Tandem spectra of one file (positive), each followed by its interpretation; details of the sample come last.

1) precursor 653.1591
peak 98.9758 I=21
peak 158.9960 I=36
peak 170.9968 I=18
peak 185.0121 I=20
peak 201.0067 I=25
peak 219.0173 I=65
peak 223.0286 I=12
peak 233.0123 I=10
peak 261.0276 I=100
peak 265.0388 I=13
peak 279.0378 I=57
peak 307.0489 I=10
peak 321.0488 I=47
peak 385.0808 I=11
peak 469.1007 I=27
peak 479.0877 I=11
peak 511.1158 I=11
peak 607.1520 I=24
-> No confident match or formula. Observed at 2.8 min.

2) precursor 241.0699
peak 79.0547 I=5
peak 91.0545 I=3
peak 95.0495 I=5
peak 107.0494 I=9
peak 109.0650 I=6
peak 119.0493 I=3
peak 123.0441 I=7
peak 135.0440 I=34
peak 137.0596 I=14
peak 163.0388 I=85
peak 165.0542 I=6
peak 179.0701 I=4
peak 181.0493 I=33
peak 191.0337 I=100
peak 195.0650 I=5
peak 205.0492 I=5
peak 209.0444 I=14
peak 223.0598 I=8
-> Ion C11H13O6+, likely [M+H]+ of C11H12O6; structure open. Confidence 0.94. Observed at 2.8 min.
Annotated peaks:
- 79.0547: C6H7+ loss of C5H6O6
- 95.0495: C6H7O+ loss of C5H6O5
- 107.0494: C7H7O+ loss of C4H6O5
- 109.0650: C7H9O+ loss of C4H4O5
- 123.0441: C7H7O2+ loss of C4H6O4
- 135.0440: C8H7O2+ loss of C3H6O4
- 137.0596: C8H9O2+ loss of C3H4O4
- 163.0388: C9H7O3+ loss of C2H6O3
- 165.0542: C9H9O3+ loss of C2H4O3
- 181.0493: C9H9O4+ loss of C2H4O2
- 191.0337: C10H7O4+ loss of CH6O2
- 195.0650: C10H11O4+ loss of CH2O2
- 205.0492: C11H9O4+ loss of 2 H2O
- 209.0444: C10H9O5+ loss of CH4O
- 223.0598: C11H11O5+ loss of H2O

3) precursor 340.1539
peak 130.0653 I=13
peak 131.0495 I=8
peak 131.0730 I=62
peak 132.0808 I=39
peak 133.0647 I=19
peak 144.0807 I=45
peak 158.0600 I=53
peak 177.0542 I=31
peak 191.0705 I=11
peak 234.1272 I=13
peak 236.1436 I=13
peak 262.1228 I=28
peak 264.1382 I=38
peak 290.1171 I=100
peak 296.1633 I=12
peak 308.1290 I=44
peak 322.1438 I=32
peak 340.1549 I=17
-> Ion C20H22NO4+, likely [M+H]+ of C20H21NO4; structure open. Confidence 0.91. Observed at 2.8 min.
Annotated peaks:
- 130.0653: C9H8N+
- 131.0495: C9H7O+
- 131.0730: C9H9N+•
- 132.0808: C9H10N+
- 133.0647: C9H9O+
- 144.0807: C10H10N+ loss of C10H12O4
- 158.0600: C10H8NO+ loss of C10H14O3
- 177.0542: C10H9O3+ loss of C10H13NO
- 191.0705: C11H11O3+ loss of C9H11NO
- 234.1272: C17H16N+ loss of C3H6O4
- 236.1436: C17H18N+ loss of C3H4O4
- 262.1228: C18H16NO+ loss of C2H6O3
- 264.1382: C18H18NO+ loss of C2H4O3
- 290.1171: C19H16NO2+ loss of CH6O2
- 308.1290: C19H18NO3+ loss of CH4O
- 322.1438: C20H20NO3+ loss of H2O
- 340.1549: C20H22NO4+ (precursor)

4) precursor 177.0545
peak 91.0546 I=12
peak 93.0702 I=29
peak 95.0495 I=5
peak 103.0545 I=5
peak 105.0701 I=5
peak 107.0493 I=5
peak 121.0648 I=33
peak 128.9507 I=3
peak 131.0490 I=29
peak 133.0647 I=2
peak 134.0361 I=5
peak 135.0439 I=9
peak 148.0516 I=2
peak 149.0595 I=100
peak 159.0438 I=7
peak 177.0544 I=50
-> The ion is C10H9O3+. Confidence 1.00. Observed at 2.8 min.
Annotated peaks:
- 91.0546: C7H7+ loss of C3H2O3
- 93.0702: C7H9+ loss of C3O3
- 95.0495: C6H7O+ loss of C4H2O2
- 103.0545: C8H7+ loss of C2H2O3
- 105.0701: C8H9+ loss of C2O3
- 107.0493: C7H7O+ loss of C3H2O2
- 121.0648: C8H9O+ loss of C2O2
- 131.0490: C9H7O+ loss of CH2O2
- 135.0439: C8H7O2+ loss of C2H2O
- 149.0595: C9H9O2+ loss of CO
- 159.0438: C10H7O2+ loss of H2O
- 177.0544: C10H9O3+ (precursor)

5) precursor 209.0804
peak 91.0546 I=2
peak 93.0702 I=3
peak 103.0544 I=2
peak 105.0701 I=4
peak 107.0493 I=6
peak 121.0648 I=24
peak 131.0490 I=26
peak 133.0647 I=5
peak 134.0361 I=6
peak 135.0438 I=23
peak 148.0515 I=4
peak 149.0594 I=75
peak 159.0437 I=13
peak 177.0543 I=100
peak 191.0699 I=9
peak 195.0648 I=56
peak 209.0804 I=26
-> The ion is C11H13O4+. Possibly formed in the source. Confidence 1.00. Observed at 2.8 min.
Annotated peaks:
- 107.0493: C7H7O+ loss of C4H6O3
- 121.0648: C8H9O+ loss of C3H4O3
- 131.0490: C9H7O+ loss of C2H6O3
- 133.0647: C9H9O+ loss of C2H4O3
- 135.0438: C8H7O2+ loss of C3H6O2
- 149.0594: C9H9O2+ loss of C2H4O2
- 159.0437: C10H7O2+ loss of CH6O2
- 177.0543: C10H9O3+ loss of CH4O
- 191.0699: C11H11O3+ loss of H2O
- 195.0648: C10H11O4+ loss of CH2
- 209.0804: C11H13O4+ (precursor)

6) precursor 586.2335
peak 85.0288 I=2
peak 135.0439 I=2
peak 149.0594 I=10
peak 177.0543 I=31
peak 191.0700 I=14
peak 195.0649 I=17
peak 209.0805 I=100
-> Ion C23H40NO16+, likely [M+NH4]+ of C23H36O16; structure open. Confidence 0.99. Observed at 2.8 min.
Possible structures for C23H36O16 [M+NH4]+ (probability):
- COC(=O)C1=COC(OC2OC(COC3OC(CO)C(O)C(O)C3O)C(O)C(O)C2O)C2C(C)(O)CCC12O: 0.12
- COC(=O)C1=COC(OC2OC(COC3OC(CO)C(O)C(O)C3O)C(O)C(O)C2O)C2C(C)C(O)CC12O: 0.06
- none of these: 0.82
Annotated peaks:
- 149.0594: C9H9O2+
- 177.0543: C10H9O3+
- 191.0700: C11H11O3+
- 195.0649: C10H11O4+
- 209.0805: C11H13O4+

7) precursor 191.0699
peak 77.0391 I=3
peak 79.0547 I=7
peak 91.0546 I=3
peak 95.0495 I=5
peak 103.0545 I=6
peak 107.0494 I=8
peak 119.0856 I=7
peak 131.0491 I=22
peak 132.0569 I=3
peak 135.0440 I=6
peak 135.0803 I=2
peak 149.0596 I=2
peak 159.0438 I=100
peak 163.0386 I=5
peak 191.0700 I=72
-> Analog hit: IsoFerulic acid | COc1ccc(C=CC(=O)O)cc1O | [M+H-H2O]+ | delta +14.0157 | +CH2. 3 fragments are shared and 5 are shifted. Ion formula C11H11O3+. The scaffold is a hypothesis. Observed at 2.8 min.
Annotated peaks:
- 103.0545: C8H7+ loss of C3H4O3
- 119.0856: C9H11+ loss of C2O3
- 131.0491: C9H7O+ loss of C2H4O2
- 135.0440: C8H7O2+ loss of C3H4O
- 135.0803: C9H11O+ loss of C2O2
- 149.0596: C9H9O2+ loss of C2H2O
- 159.0438: C10H7O2+ loss of CH4O
- 163.0386: C9H7O3+ loss of C2H4
- 191.0700: C11H11O3+ (precursor)

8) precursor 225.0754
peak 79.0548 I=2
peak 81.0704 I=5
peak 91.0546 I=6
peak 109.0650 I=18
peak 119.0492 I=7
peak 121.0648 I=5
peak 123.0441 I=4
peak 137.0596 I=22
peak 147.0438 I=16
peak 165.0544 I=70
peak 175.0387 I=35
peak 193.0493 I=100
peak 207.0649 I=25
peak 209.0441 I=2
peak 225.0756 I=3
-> Ion C11H13O5+, likely [M+H]+ of C11H12O5; structure open. Confidence 0.86. Observed at 2.8 min.
Possible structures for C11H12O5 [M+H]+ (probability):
- COC1OC(=O)c2c(O)c(C)c(O)c(C)c21 (in silico): 0.07
- COC(=O)C1=COC2OCC34OC3CC1C24: 0.06
- COC(=O)c1c(C)cc(=O)c(O)c(O)c1C: 0.04
- none of these: 0.83
Annotated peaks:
- 81.0704: C6H9+ loss of C5H4O5
- 91.0546: C7H7+ loss of C4H6O5
- 109.0650: C7H9O+ loss of C4H4O4
- 119.0492: C8H7O+ loss of C3H6O4
- 121.0648: C8H9O+ loss of C3H4O4
- 123.0441: C7H7O2+ loss of C4H6O3
- 137.0596: C8H9O2+ loss of C3H4O3
- 147.0438: C9H7O2+ loss of C2H6O3
- 165.0544: C9H9O3+ loss of C2H4O2
- 175.0387: C10H7O3+ loss of CH6O2
- 193.0493: C10H9O4+ loss of CH4O
- 207.0649: C11H11O4+ loss of H2O
- 225.0756: C11H13O5+ (precursor)

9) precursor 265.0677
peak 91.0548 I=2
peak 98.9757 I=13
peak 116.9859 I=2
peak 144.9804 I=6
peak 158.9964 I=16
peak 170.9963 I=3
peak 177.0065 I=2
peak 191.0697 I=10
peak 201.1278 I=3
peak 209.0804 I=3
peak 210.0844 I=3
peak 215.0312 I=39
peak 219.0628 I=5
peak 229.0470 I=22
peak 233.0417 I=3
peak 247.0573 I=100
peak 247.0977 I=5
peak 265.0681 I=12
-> Ion C11H14NaO6+, likely [M+Na]+ of C11H14O6; structure open. Confidence 0.93. Observed at 2.9 min.
Possible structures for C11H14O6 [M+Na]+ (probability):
- COC(=O)C1=COC(O)C2C(C)=CC(O)C12O: 0.11
- COC(=O)C1=COC(O)C2C1C=CC2(O)CO: 0.06
- COC(=O)C1=COC(O)=C2C(C)(O)CCC12O: 0.04
- COC(=O)C1=COC(O)C2C(CO)=CCC12O (in silico): 0.04
- none of these: 0.75
Annotated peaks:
- 191.0697: C11H11O3+ loss of H3NaO3
- 219.0628: C10H12NaO4+ loss of CH2O2
- 247.0573: C11H12NaO5+ loss of H2O
- 265.0681: C11H14NaO6+ (precursor)

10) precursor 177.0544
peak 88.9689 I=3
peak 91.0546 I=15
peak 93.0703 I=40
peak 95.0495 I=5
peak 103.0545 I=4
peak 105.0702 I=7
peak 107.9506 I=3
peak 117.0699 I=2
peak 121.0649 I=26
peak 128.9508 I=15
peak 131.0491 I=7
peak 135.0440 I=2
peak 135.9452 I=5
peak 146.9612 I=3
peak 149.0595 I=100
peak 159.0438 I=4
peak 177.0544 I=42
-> The ion is C10H9O3+. Confidence 1.00. Observed at 2.9 min.
Annotated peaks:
- 91.0546: C7H7+ loss of C3H2O3
- 93.0703: C7H9+ loss of C3O3
- 95.0495: C6H7O+ loss of C4H2O2
- 103.0545: C8H7+ loss of C2H2O3
- 105.0702: C8H9+ loss of C2O3
- 121.0649: C8H9O+ loss of C2O2
- 131.0491: C9H7O+ loss of CH2O2
- 149.0595: C9H9O2+ loss of CO
- 177.0544: C10H9O3+ (precursor)

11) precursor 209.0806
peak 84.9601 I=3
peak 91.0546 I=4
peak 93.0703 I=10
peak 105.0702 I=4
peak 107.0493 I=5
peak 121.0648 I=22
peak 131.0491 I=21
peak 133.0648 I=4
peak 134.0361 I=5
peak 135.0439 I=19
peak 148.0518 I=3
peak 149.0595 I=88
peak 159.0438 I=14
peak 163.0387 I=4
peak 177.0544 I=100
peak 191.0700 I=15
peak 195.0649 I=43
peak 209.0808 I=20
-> The ion is C11H13O4+. Confidence 1.00. Observed at 2.9 min.
Annotated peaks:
- 91.0546: C7H7+ loss of C4H6O4
- 93.0703: C7H9+ loss of C4H4O4
- 107.0493: C7H7O+ loss of C4H6O3
- 121.0648: C8H9O+ loss of C3H4O3
- 131.0491: C9H7O+ loss of C2H6O3
- 135.0439: C8H7O2+ loss of C3H6O2
- 149.0595: C9H9O2+ loss of C2H4O2
- 159.0438: C10H7O2+ loss of CH6O2
- 177.0544: C10H9O3+ loss of CH4O
- 191.0700: C11H11O3+ loss of H2O
- 195.0649: C10H11O4+ loss of CH2
- 209.0808: C11H13O4+ (precursor)

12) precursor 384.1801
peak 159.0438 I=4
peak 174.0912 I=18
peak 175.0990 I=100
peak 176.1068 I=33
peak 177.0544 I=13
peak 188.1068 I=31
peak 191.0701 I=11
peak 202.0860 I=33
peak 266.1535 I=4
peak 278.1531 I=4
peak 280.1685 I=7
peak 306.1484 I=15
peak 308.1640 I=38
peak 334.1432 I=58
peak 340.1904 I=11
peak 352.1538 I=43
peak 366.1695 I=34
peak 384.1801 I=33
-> Ion C22H26NO5+, likely [M+H]+ of C22H25NO5; structure open. Confidence 0.95. Observed at 2.9 min.
Annotated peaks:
- 174.0912: C11H12NO+
- 175.0990: C11H13NO+•
- 176.1068: C11H14NO+
- 177.0544: C10H9O3+
- 188.1068: C12H14NO+ loss of C10H12O4
- 191.0701: C11H11O3+ loss of C11H15NO2
- 202.0860: C12H12NO2+ loss of C10H14O3
- 266.1535: C18H20NO+ loss of C4H6O4
- 306.1484: C20H20NO2+ loss of C2H6O3
- 308.1640: C20H22NO2+ loss of C2H4O3
- 334.1432: C21H20NO3+ loss of CH6O2
- 340.1904: C21H26NO3+ loss of CO2
- 352.1538: C21H22NO4+ loss of CH4O
- 366.1695: C22H24NO4+ loss of H2O
- 384.1801: C22H26NO5+ (precursor)

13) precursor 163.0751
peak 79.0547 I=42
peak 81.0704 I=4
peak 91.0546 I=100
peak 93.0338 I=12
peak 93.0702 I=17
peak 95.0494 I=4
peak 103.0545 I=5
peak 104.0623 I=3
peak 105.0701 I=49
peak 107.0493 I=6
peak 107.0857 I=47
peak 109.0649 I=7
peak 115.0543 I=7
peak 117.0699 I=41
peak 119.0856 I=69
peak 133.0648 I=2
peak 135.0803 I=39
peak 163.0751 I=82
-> The ion is C10H11O2+. Confidence 1.00. Observed at 2.9 min.
Annotated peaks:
- 79.0547: C6H7+ loss of C4H4O2
- 81.0704: C6H9+ loss of C4H2O2
- 91.0546: C7H7+ loss of C3H4O2
- 93.0338: C6H5O+ loss of C4H6O
- 93.0702: C7H9+ loss of C3H2O2
- 95.0494: C6H7O+ loss of C4H4O
- 103.0545: C8H7+ loss of C2H4O2
- 105.0701: C8H9+ loss of C2H2O2
- 107.0493: C7H7O+ loss of C3H4O
- 107.0857: C8H11+ loss of C2O2
- 109.0649: C7H9O+ loss of C3H2O
- 115.0543: C9H7+ loss of CH4O2
- 117.0699: C9H9+ loss of CH2O2
- 119.0856: C9H11+ loss of CO2
- 135.0803: C9H11O+ loss of CO
- 163.0751: C10H11O2+ (precursor)

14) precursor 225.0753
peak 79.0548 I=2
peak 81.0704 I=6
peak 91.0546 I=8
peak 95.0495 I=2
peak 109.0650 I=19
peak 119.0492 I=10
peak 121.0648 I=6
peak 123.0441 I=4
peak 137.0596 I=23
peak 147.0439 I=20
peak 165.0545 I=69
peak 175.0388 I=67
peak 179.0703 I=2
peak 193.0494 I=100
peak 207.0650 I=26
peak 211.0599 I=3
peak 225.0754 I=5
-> The ion is C11H13O5+. Confidence 1.00. Observed at 2.9 min.
Annotated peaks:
- 81.0704: C6H9+ loss of C5H4O5
- 91.0546: C7H7+ loss of C4H6O5
- 109.0650: C7H9O+ loss of C4H4O4
- 119.0492: C8H7O+ loss of C3H6O4
- 121.0648: C8H9O+ loss of C3H4O4
- 123.0441: C7H7O2+ loss of C4H6O3
- 137.0596: C8H9O2+ loss of C3H4O3
- 147.0439: C9H7O2+ loss of C2H6O3
- 165.0545: C9H9O3+ loss of C2H4O2
- 175.0388: C10H7O3+ loss of CH6O2
- 193.0494: C10H9O4+ loss of CH4O
- 207.0650: C11H11O4+ loss of H2O
- 225.0754: C11H13O5+ (precursor)

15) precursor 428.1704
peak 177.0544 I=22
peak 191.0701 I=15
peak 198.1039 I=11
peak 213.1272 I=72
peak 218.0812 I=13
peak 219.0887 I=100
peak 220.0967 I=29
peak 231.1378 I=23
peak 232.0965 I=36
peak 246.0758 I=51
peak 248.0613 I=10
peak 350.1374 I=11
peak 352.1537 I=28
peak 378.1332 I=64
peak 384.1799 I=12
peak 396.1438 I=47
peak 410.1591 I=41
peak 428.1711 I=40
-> Ion C23H26NO7+, likely [M+H]+ of C23H25NO7; structure open. Confidence 0.72. Observed at 3.0 min.
Annotated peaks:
- 177.0544: C10H9O3+
- 191.0701: C11H11O3+
- 198.1039: C14H14O+•
- 213.1272: C15H17O+
- 218.0812: C12H12NO3+
- 219.0887: C12H13NO3+•
- 220.0967: C12H14NO3+
- 231.1378: C15H19O2+ loss of C8H7NO5
- 232.0965: C13H14NO3+ loss of C10H12O4
- 246.0758: C13H12NO4+ loss of C10H14O3
- 350.1374: C18H22O7+•
- 352.1537: C21H22NO4+ loss of C2H4O3
- 378.1332: C22H20NO5+ loss of CH6O2
- 384.1799: C22H26NO5+ loss of CO2
- 396.1438: C22H22NO6+ loss of CH4O
- 410.1591: C23H24NO6+ loss of H2O
- 428.1711: C23H26NO7+ (precursor)

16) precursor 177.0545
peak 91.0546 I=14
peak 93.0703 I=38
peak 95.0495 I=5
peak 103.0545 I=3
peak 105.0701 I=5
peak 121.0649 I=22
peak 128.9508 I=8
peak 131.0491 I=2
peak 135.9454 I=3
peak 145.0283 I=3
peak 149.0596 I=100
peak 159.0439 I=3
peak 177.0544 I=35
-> The ion is C10H9O3+. Likely class: Benzofurans. Confidence 1.00. Observed at 3.0 min.
Annotated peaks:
- 91.0546: C7H7+ loss of C3H2O3
- 93.0703: C7H9+ loss of C3O3
- 95.0495: C6H7O+ loss of C4H2O2
- 105.0701: C8H9+ loss of C2O3
- 121.0649: C8H9O+ loss of C2O2
- 149.0596: C9H9O2+ loss of CO
- 177.0544: C10H9O3+ (precursor)

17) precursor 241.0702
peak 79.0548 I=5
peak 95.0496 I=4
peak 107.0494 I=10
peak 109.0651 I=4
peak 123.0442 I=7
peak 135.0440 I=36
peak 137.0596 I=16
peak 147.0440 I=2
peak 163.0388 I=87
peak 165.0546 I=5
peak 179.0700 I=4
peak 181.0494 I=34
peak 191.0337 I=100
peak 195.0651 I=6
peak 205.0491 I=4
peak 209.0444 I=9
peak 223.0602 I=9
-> Level 3: related to the [M+H]+ ion of IsoFerulic acid, COc1ccc(C=CC(=O)O)cc1O, with +CH2O2 (+46.0055 Da). 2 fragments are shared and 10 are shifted. So [M+H]+ of C11H12O6. The scaffold is a hypothesis. Observed at 3.0 min.
Annotated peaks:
- 107.0494: C7H7O+ loss of C4H6O5
- 123.0442: C7H7O2+ loss of C4H6O4
- 135.0440: C8H7O2+ loss of C3H6O4
- 137.0596: C8H9O2+ loss of C3H4O4
- 147.0440: C9H7O2+ loss of C2H6O4
- 163.0388: C9H7O3+ loss of C2H6O3
- 181.0494: C9H9O4+ loss of C2H4O2
- 191.0337: C10H7O4+ loss of CH6O2
- 195.0651: C10H11O4+ loss of CH2O2
- 209.0444: C10H9O5+ loss of CH4O
- 223.0602: C11H11O5+ loss of H2O

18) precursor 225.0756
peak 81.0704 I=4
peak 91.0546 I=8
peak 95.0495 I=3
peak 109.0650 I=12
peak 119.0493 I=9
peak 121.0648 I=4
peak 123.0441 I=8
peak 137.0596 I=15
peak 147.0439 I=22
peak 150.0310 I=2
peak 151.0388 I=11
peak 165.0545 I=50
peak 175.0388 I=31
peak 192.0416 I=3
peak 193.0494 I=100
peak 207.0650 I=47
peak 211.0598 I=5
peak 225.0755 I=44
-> Ion C11H13O5+, likely [M+H]+ of C11H12O5; structure open. Confidence 0.86. Observed at 3.0 min.
Possible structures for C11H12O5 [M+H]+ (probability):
- COC1OC(=O)c2c(O)c(C)c(O)c(C)c21 (in silico): 0.07
- COC(=O)C1=COC2OCC34OC3CC1C24: 0.06
- COC(=O)c1c(C)cc(=O)c(O)c(O)c1C: 0.04
- none of these: 0.83
Annotated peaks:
- 91.0546: C7H7+ loss of C4H6O5
- 109.0650: C7H9O+ loss of C4H4O4
- 119.0493: C8H7O+ loss of C3H6O4
- 121.0648: C8H9O+ loss of C3H4O4
- 123.0441: C7H7O2+ loss of C4H6O3
- 137.0596: C8H9O2+ loss of C3H4O3
- 147.0439: C9H7O2+ loss of C2H6O3
- 151.0388: C8H7O3+ loss of C3H6O2
- 165.0545: C9H9O3+ loss of C2H4O2
- 175.0388: C10H7O3+ loss of CH6O2
- 193.0494: C10H9O4+ loss of CH4O
- 207.0650: C11H11O4+ loss of H2O
- 211.0598: C10H11O5+ loss of CH2
- 225.0755: C11H13O5+ (precursor)

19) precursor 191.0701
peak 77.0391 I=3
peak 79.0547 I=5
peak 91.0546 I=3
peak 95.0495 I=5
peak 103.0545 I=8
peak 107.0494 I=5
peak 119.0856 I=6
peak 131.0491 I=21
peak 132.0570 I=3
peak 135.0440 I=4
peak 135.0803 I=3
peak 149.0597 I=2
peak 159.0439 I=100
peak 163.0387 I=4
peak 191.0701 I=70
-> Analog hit: IsoFerulic acid | COc1ccc(C=CC(=O)O)cc1O | [M+H-H2O]+ | delta +14.0157 | +CH2. 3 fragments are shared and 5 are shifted. That gives C11H11O3+. The link is tentative. Possibly an in-source product of scan 15. Observed at 3.0 min.
Annotated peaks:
- 103.0545: C8H7+ loss of C3H4O3
- 119.0856: C9H11+ loss of C2O3
- 131.0491: C9H7O+ loss of C2H4O2
- 135.0440: C8H7O2+ loss of C3H4O
- 135.0803: C9H11O+ loss of C2O2
- 149.0597: C9H9O2+ loss of C2H2O
- 159.0439: C10H7O2+ loss of CH4O
- 163.0387: C9H7O3+ loss of C2H4
- 191.0701: C11H11O3+ (precursor)

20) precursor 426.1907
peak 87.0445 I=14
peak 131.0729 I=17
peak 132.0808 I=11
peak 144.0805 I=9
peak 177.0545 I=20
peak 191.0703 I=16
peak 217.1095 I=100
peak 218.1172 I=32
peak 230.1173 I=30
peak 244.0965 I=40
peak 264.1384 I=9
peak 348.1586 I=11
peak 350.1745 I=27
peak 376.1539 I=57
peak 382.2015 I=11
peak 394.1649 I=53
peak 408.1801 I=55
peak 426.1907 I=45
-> Ion C24H28NO6+, likely [M+H]+ of C24H27NO6; structure open. Confidence 0.84. Observed at 3.0 min.
Annotated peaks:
- 87.0445: C4H7O2+
- 131.0729: C9H9N+•
- 132.0808: C9H10N+
- 144.0805: C10H10N+
- 177.0545: C10H9O3+
- 191.0703: C11H11O3+
- 217.1095: C13H15NO2+•
- 218.1172: C13H16NO2+
- 230.1173: C14H16NO2+ loss of C10H12O4
- 244.0965: C14H14NO3+ loss of C10H14O3
- 264.1384: C18H18NO+ loss of C6H10O5
- 350.1745: C22H24NO3+ loss of C2H4O3
- 376.1539: C23H22NO4+ loss of CH6O2
- 382.2015: C23H28NO4+ loss of CO2
- 394.1649: C23H24NO5+ loss of CH4O
- 408.1801: C24H26NO5+ loss of H2O
- 426.1907: C24H28NO6+ (precursor)

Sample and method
Organism: Stachytarpheta cayennensis
Instrument: Q Exactive
Latitude and longitude as deposited: 21.59 N, 157.96 W
Extract: methanol-water (4:1)
Material: plant
Method: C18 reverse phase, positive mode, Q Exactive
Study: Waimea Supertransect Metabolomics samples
